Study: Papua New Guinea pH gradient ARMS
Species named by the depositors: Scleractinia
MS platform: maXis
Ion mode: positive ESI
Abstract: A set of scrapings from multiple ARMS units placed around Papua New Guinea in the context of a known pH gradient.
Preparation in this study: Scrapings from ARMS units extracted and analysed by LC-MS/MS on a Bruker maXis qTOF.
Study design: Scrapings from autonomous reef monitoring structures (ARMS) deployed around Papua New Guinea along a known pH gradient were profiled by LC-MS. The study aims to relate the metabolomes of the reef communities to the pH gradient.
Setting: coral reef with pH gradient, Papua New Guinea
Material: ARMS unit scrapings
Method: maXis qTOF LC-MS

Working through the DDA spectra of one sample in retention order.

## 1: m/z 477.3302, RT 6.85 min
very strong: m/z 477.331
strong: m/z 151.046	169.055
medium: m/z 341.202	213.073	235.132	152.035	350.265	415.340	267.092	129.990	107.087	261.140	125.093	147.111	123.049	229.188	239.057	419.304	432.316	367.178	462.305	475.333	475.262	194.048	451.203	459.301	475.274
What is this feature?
Ion formula C25H46N2NaO5+; adduct and structure open. Another ion of the same compound would help confirm this. Estimated probability 0.91.
Assigned peaks: 477.331 C25H46N2NaO5+ precursor | 341.202 C15H30N2NaO5+ | 267.092 C10H16N2NaO5+ | 229.188 C12H25N2O2+ | 152.035 C7H6NO3+ | 151.046 C5H8N2NaO2+ | 147.111 C6H15N2O2+ | 125.093 C6H14NaO+ | 107.087 C8H11+

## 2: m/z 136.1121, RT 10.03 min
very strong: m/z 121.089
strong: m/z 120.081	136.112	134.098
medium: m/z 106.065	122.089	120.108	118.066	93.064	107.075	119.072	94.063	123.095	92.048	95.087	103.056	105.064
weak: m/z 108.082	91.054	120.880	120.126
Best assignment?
Ion formula C9H14N+; adduct and structure open. Likely class: Pyridines and derivatives. Estimated probability 1.00.
Assigned peaks: 136.112 C9H14N+ precursor | 120.081 C8H10N+ (CH4 lost) | 108.082 C7H10N+ (C2H4 lost) | 106.065 C7H8N+ (C2H6 lost) | 95.087 C7H11+ (C2H3N lost) | 94.063 C6H8N+ (C3H6 lost) | 92.048 C6H6N+ (C3H8 lost)

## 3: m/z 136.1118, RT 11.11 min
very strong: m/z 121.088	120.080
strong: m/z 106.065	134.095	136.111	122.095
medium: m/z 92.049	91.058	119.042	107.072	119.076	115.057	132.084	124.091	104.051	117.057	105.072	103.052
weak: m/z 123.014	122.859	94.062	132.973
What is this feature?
Ion formula C9H14N+; adduct and structure open. Likely class: Pyridines and derivatives. Estimated probability 1.00.
Assigned peaks: 136.111 C9H14N+ precursor | 122.095 C8H12N+ (CH2 lost) | 120.080 C8H10N+ (CH4 lost) | 106.065 C7H8N+ (C2H6 lost) | 92.049 C6H6N+ (C3H8 lost)

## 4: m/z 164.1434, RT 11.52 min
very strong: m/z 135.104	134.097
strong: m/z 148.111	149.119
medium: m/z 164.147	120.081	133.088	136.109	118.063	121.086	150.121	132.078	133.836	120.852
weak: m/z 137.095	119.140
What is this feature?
C11H18N+; most likely C11H17N as [M+H]+. No structure assigned. Estimated probability 0.96.
Assigned peaks: 148.111 C10H14N+ (CH4 lost) | 134.097 C9H12N+ (C2H6 lost) | 120.081 C8H10N+ (C3H8 lost)
